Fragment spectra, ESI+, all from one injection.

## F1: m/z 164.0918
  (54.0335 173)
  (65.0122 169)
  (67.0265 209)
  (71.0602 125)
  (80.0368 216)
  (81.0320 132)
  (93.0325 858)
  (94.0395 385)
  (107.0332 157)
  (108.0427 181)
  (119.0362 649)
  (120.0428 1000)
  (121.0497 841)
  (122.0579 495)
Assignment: Formula C7H9N5, ion [M+H]+. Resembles 6-dimethylaminopurine (CN(C)c1ncnc2[nH]cnc12) but not peak for peak; possibly an isomer. Belongs to Organoheterocyclic compounds > Imidazopyrimidines. RT 0.5 min.
Peak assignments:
  65.0122: C3HN2+
  71.0602: C3H7N2+
  94.0395: C4H4N3+
  119.0362: C5H3N4+
  121.0497: C5H5N4+

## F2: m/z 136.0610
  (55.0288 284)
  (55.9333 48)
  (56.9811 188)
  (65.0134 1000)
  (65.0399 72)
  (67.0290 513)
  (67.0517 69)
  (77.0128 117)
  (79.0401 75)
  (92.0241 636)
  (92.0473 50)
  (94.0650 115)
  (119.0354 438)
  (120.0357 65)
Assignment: Level 3: C5H5N5 | [M+H]+ | Adenine or isomer | Nc1ncnc2[nH]cnc12. Belongs to Organoheterocyclic compounds / Imidazopyrimidines. RT 0.6 min.
Peak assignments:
  55.0288: C2H3N2+
  65.0134: C3HN2+
  67.0290: C3H3N2+
  77.0128: C4HN2+
  92.0241: C4H2N3+
  119.0354: C5H3N4+

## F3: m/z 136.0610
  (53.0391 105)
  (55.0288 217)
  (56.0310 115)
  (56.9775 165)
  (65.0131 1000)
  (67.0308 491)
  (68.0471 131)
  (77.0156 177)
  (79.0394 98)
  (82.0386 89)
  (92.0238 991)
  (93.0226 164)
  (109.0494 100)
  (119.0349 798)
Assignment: Ion formula C5H6N5+; adduct and structure open. Likely class: Imidazopyrimidines. (p = 1.00). RT 0.6 min.
Peak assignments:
  55.0288: C2H3N2+
  65.0131: C3HN2+
  82.0386: C3H4N3+
  92.0238: C4H2N3+
  109.0494: C4H5N4+
  119.0349: C5H3N4+

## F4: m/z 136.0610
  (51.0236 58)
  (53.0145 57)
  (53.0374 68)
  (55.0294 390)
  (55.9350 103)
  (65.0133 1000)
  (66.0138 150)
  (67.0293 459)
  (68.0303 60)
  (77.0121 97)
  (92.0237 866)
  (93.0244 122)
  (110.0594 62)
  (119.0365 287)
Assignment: Level 2: Adenine | C5H5N5 | [M+H]+ | Nc1ncnc2[nH]cnc12. (Imidazopyrimidines). RT 0.6 min.
Peak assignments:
  53.0145: C2HN2+
  55.0294: C2H3N2+
  65.0133: C3HN2+
  67.0293: C3H3N2+
  77.0121: C4HN2+
  92.0237: C4H2N3+
  119.0365: C5H3N4+

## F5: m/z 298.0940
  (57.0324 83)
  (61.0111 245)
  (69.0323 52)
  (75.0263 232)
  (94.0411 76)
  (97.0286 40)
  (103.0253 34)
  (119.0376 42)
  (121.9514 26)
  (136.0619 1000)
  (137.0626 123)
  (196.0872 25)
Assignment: Putatively 5'-methylthioadenosine (C11H15N5O3S, [M+H]+): CSCC1OC(n2cnc3c(N)ncnc32)C(O)C1O. Class: Nucleosides, nucleotides, and analogues > 5-deoxyribonucleosides. RT 0.6 min.
Peak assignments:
  57.0324: C3H5O+
  61.0111: C2H5S+
  69.0323: C4H5O+
  75.0263: C3H7S+
  97.0286: C5H5O2+
  136.0619: C5H6N5+ protonated adenine

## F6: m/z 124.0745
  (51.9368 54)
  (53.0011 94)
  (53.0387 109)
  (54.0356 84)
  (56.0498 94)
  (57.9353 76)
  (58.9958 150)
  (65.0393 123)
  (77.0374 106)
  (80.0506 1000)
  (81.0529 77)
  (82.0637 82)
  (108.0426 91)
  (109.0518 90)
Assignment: Likely formula C7H9NO ([M+H]+, ion C7H10NO+). (p = 0.87). RT 0.6 min.
Peak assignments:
  53.0011: C3HO+
  53.0387: C4H5+
  56.0498: C3H6N+
  65.0393: C5H5+
  77.0374: C6H5+
  80.0506: C5H6N+
  82.0637: C5H8N+
  108.0426: C6H6NO+
Candidates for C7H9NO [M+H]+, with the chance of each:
  5-Amino-2-methylphenol, Cc1ccc(N)cc1O: 21%
  4-amino-2-methylphenol, Cc1cc(N)ccc1O: 12%
  other: 67%

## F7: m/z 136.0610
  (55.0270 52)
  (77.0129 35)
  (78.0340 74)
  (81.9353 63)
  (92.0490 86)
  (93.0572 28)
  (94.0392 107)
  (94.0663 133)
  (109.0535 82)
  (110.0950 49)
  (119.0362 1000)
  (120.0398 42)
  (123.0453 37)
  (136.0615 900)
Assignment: Ion formula C5H6N5+; adduct and structure open. (p = 1.00). RT 0.7 min.
Peak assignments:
  94.0392: C4H4N3+
  119.0362: C5H3N4+
  136.0615: C5H6N5+ (precursor)

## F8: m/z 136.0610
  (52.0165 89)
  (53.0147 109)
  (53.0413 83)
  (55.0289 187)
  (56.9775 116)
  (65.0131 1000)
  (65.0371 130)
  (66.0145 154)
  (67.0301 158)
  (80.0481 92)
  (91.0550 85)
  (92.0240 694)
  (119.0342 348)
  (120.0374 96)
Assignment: Formula C5H5N5, ion [M+H]+. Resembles Adenine (Nc1ncnc2[nH]cnc12) but not peak for peak; possibly an isomer. Compound class: Organoheterocyclic compounds > Imidazopyrimidines. May be an in-source fragment of F5. RT 0.7 min.
Peak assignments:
  53.0147: C2HN2+
  55.0289: C2H3N2+
  65.0131: C3HN2+
  67.0301: C3H3N2+
  92.0240: C4H2N3+
  119.0342: C5H3N4+

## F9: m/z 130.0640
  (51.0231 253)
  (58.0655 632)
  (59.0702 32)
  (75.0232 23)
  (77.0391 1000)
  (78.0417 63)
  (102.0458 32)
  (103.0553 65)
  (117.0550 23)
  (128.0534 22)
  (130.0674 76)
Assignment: Ion formula C9H8N+; adduct and structure open. (p = 1.00). RT 0.7 min.
Peak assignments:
  51.0231: C4H3+
  77.0391: C6H5+
  103.0553: C8H7+

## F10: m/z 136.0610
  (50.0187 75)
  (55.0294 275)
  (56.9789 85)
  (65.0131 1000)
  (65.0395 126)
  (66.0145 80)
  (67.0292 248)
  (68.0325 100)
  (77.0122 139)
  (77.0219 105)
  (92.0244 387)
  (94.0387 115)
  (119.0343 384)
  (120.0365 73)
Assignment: Level 3: C5H5N5 | [M+H]+ | Adenine or isomer | Nc1ncnc2[nH]cnc12. Compound class: Organoheterocyclic compounds / Imidazopyrimidines. May be an in-source fragment of F5. RT 0.7 min.
Peak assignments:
  55.0294: C2H3N2+
  65.0131: C3HN2+
  67.0292: C3H3N2+
  77.0122: C4HN2+
  92.0244: C4H2N3+
  94.0387: C4H4N3+
  119.0343: C5H3N4+

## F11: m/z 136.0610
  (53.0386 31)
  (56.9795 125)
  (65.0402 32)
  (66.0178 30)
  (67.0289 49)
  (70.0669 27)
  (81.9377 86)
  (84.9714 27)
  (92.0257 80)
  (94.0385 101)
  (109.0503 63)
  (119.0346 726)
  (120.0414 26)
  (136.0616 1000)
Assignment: Ion formula C5H6N5+; adduct and structure open. Likely class: Imidazopyrimidines. (p = 1.00). RT 0.7 min.
Peak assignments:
  67.0289: C3H3N2+
  94.0385: C4H4N3+
  109.0503: C4H5N4+
  119.0346: C5H3N4+
  136.0616: C5H6N5+ (precursor)

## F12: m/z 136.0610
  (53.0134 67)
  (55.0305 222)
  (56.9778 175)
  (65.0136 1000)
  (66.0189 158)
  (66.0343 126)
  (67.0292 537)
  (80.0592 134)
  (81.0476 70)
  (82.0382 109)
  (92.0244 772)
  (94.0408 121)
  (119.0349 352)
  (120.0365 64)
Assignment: [M+H]+ of C5H5N5. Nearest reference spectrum Adenine, Nc1ncnc2[nH]cnc12; the fit is partial, so an isomer is as likely. (Organoheterocyclic compounds > Imidazopyrimidines). RT 0.7 min.
Peak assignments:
  53.0134: C2HN2+
  55.0305: C2H3N2+
  65.0136: C3HN2+
  67.0292: C3H3N2+
  92.0244: C4H2N3+
  94.0408: C4H4N3+
  119.0349: C5H3N4+

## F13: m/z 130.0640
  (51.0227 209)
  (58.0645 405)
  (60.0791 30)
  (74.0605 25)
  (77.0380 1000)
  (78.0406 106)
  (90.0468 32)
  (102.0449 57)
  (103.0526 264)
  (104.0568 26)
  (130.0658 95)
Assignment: Ion formula C9H8N+; adduct and structure open. (p = 1.00). RT 0.7 min.
Peak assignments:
  51.0227: C4H3+
  77.0380: C6H5+
  103.0526: C8H7+
  130.0658: C9H8N+ (precursor)

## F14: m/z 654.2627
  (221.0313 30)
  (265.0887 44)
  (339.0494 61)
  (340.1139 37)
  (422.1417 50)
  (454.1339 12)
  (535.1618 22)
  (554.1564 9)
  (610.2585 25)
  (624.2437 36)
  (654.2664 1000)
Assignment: No annotation. RT 1.0 min.

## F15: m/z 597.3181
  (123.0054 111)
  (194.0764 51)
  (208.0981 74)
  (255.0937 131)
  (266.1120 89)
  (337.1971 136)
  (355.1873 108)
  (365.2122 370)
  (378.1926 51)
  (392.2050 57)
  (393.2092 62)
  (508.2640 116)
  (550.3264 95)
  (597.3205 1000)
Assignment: Not annotated. RT 1.3 min.

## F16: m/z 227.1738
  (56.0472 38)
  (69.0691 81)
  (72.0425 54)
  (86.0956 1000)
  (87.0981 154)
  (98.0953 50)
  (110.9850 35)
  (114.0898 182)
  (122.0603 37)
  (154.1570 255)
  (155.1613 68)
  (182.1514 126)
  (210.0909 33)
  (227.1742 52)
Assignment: Likely formula C12H22N2O2 ([M+H]+, ion C12H23N2O2+). Likely class: Carboxylic acids and derivatives. (p = 0.96). RT 1.4 min.
Peak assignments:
  69.0691: C5H9+
  86.0956: C5H12N+
  98.0953: C6H12N+
  114.0898: C6H12NO+
  154.1570: C10H20N+
  227.1742: C12H23N2O2+ (precursor)
Candidates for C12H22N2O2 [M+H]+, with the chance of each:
  Cyclo(L-leucyl-leucyl), CC(C)CC1NC(=O)C(CC(C)C)NC1=O: 51%
  Cyclo-(Leu-Ile), CCC(C)C1N=C(O)C(CC(C)C)N=C1O: 4%
  other: 45%

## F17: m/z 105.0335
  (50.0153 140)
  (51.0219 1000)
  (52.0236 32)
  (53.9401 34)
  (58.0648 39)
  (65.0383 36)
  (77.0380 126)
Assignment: Tentative composition C7H5O+. (p = 0.85). RT 1.4 min.
Peak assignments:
  51.0219: C4H3+
  77.0380: C6H5+

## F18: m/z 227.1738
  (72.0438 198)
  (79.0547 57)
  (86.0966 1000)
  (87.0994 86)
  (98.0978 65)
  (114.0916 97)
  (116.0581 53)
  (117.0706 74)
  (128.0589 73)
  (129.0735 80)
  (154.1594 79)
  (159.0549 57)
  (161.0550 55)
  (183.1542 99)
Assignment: Ion formula C12H23N2O2+; adduct and structure open. Likely class: Carboxylic acids and derivatives. (p = 0.93). RT 1.5 min.
Peak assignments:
  72.0438: C3H6NO+
  79.0547: C6H7+
  86.0966: C5H12N+
  114.0916: C6H12NO+
  117.0706: C9H9+
  154.1594: C10H20N+
Candidates, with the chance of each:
  Leucylleucine, CC(C)CC(N)C(=O)NC(CC(C)C)C(=O)O as [M+H-H2O]+: 30%
  Cyclo-(Leu-Ile), CCC(C)C1N=C(O)C(CC(C)C)N=C1O as [M+H]+: 7%
  other: 63%

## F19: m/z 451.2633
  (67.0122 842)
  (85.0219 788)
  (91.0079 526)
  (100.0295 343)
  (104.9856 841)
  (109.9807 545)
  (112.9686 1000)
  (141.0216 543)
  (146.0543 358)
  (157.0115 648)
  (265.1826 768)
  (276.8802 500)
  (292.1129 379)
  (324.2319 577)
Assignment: Not annotated. RT 1.8 min.

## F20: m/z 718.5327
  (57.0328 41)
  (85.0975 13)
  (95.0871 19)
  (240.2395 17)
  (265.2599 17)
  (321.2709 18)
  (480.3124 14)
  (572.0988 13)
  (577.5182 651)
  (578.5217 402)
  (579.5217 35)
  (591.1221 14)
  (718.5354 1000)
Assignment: [M+H]+ of PE 34:1, C39H76NO8P (rule-based lipid annotation). RT 1.9 min.
Peak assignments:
  57.0328: C3H5O+
  577.5182: C37H69O4+
  578.5217: C33H73NO4P+
  718.5354: C39H77NO8P+ (precursor)

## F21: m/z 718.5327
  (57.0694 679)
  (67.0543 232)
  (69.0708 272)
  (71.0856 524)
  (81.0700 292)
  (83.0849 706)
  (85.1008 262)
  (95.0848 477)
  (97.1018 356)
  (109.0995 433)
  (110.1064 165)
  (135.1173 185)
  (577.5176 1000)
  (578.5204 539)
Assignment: Level 3: PE 34:1 | C39H76NO8P | [M+H]+. RT 1.9 min.
Peak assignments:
  57.0694: C4H9+
  67.0543: C5H7+
  69.0708: C5H9+
  71.0856: C5H11+
  81.0700: C6H9+
  83.0849: C6H11+
  85.1008: C6H13+
  95.0848: C7H11+
  97.1018: C7H13+
  109.0995: C8H13+
  135.1173: C10H15+
  577.5176: C37H69O4+
  578.5204: C33H73NO4P+

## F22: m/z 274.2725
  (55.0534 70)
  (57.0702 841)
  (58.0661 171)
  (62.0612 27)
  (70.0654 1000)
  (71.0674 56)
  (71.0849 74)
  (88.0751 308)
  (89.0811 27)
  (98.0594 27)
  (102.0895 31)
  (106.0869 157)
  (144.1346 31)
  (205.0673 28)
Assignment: Ion formula C16H36NO2+; adduct and structure open. (p = 0.99). RT 1.9 min.
Peak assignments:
  55.0534: C4H7+
  57.0702: C4H9+
  58.0661: C3H8N+
  70.0654: C4H8N+
  71.0849: C5H11+
  88.0751: C4H10NO+
  106.0869: C4H12NO2+
Candidates, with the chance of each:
  Lauryldiethanolamine, CCCCCCCCCCCCN(CCO)CCO as [M+H]+: 33%
  2-[2-ethyldecyl(2-hydroxyethyl)amino]ethanol, CCCCCCCCC(CC)CN(CCO)CCO as [M+H]+: 5%
  Palmitic acid, CCCCCCCCCCCCCCCC(=O)O as [M+NH4]+: 4%
  other: 58%

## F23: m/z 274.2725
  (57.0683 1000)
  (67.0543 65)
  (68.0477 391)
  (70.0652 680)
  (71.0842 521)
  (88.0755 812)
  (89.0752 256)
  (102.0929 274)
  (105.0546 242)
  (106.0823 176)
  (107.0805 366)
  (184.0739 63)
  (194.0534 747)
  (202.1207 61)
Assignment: Ion formula C16H36NO2+; adduct and structure open. (p = 0.99). RT 2.0 min.
Peak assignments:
  57.0683: C4H9+
  67.0543: C5H7+
  71.0842: C5H11+

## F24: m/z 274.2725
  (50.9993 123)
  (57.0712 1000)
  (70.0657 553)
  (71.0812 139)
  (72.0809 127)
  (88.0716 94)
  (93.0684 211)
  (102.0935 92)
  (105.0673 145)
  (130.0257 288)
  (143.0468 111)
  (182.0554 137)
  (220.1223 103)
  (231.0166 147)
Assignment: Likely formula C16H35NO2 ([M+H]+, ion C16H36NO2+). Likely class: Fatty Acyls. (p = 0.92). RT 2.0 min.
Peak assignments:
  57.0712: C4H9+
  70.0657: C4H8N+
  72.0809: C4H10N+
  93.0684: C7H9+
Candidates, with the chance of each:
  Lauryldiethanolamine, CCCCCCCCCCCCN(CCO)CCO as [M+H]+: 33%
  Palmitic acid, CCCCCCCCCCCCCCCC(=O)O as [M+NH4]+: 12%
  other: 55%

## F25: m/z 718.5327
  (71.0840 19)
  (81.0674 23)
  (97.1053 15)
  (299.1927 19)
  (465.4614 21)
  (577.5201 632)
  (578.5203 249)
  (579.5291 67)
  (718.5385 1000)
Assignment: Lipid: PE 34:1 (C39H76NO8P, [M+H]+). RT 2.0 min.
Peak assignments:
  577.5201: C37H69O4+
  578.5203: C33H73NO4P+
  718.5385: C39H77NO8P+ (precursor)

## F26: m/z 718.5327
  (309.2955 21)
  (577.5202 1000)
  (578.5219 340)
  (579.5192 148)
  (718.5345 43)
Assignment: [M+H]+ of PE 34:1, C39H76NO8P (rule-based lipid annotation). RT 2.0 min.
Peak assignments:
  577.5202: C37H69O4+
  718.5345: C39H77NO8P+ (precursor)

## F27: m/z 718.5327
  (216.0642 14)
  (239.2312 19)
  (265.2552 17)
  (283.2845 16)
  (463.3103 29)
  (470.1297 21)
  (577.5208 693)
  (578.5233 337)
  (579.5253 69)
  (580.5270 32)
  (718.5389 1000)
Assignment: Lipid: PE 34:1 (C39H76NO8P, [M+H]+). Sum composition; the individual chains are not resolved. RT 2.2 min.
Peak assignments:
  577.5208: C37H69O4+
  718.5389: C39H77NO8P+ (precursor)

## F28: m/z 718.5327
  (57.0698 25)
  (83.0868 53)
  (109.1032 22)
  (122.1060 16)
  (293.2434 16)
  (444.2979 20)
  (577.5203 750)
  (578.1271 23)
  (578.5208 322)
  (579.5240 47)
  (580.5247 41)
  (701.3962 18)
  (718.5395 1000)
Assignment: PE 34:1, C39H76NO8P, [M+H]+; phosphatidylethanolamine by its class-specific fragments. RT 2.2 min.
Peak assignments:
  83.0868: C6H11+
  577.5203: C37H69O4+
  718.5395: C39H77NO8P+ (precursor)

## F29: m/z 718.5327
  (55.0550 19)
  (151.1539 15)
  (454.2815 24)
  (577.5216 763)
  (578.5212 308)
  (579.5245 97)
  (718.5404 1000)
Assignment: Lipid: PE 34:1 (C39H76NO8P, [M+H]+). RT 2.3 min.
Peak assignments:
  577.5216: C37H69O4+
  578.5212: C33H73NO4P+
  718.5404: C39H77NO8P+ (precursor)

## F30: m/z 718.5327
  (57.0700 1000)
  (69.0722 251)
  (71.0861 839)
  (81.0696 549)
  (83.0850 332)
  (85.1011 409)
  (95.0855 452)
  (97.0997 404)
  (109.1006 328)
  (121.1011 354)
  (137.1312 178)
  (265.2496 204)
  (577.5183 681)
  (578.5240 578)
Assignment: Level 3: PE 34:1 | C39H76NO8P | [M+H]+. Sum composition; the individual chains are not resolved. RT 2.3 min.
Peak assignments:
  57.0700: C4H9+
  71.0861: C5H11+
  81.0696: C6H9+
  83.0850: C6H11+
  85.1011: C6H13+
  95.0855: C7H11+
  97.0997: C7H13+
  109.1006: C8H13+
  121.1011: C9H13+
  137.1312: C10H17+
  265.2496: C18H33O+
  577.5183: C37H69O4+
  578.5240: C33H73NO4P+

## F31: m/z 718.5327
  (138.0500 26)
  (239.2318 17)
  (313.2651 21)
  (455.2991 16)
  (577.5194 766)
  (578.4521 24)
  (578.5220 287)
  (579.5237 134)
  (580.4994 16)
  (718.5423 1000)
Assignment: phosphatidylethanolamine; PE 34:1; C39H76NO8P; [M+H]+. RT 2.3 min.
Peak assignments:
  577.5194: C37H69O4+
  718.5423: C39H77NO8P+ (precursor)

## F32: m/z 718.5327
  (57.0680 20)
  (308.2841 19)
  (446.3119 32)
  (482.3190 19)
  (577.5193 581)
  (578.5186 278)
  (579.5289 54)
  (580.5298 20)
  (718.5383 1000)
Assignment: Level 3: PE 34:1 | C39H76NO8P | [M+H]+. RT 2.3 min.
Peak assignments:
  577.5193: C37H69O4+
  718.5383: C39H77NO8P+ (precursor)

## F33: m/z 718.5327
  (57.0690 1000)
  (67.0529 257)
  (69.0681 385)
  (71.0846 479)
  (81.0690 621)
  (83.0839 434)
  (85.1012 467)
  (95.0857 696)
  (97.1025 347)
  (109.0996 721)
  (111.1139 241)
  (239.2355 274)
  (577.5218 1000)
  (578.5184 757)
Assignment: Fragments are those of a phosphatidylethanolamine. Mass fits PE 34:1, C39H76NO8P, as [M+H]+. RT 2.3 min.
Peak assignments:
  57.0690: C4H9+
  67.0529: C5H7+
  69.0681: C5H9+
  71.0846: C5H11+
  81.0690: C6H9+
  83.0839: C6H11+
  85.1012: C6H13+
  95.0857: C7H11+
  97.1025: C7H13+
  109.0996: C8H13+
  239.2355: C16H31O+
  577.5218: C37H69O4+

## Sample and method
Species: Antarctic bacteria
Acquired on: Agilent QTOF
Run details: treatment: sodium nitroprusside (SNP)
Data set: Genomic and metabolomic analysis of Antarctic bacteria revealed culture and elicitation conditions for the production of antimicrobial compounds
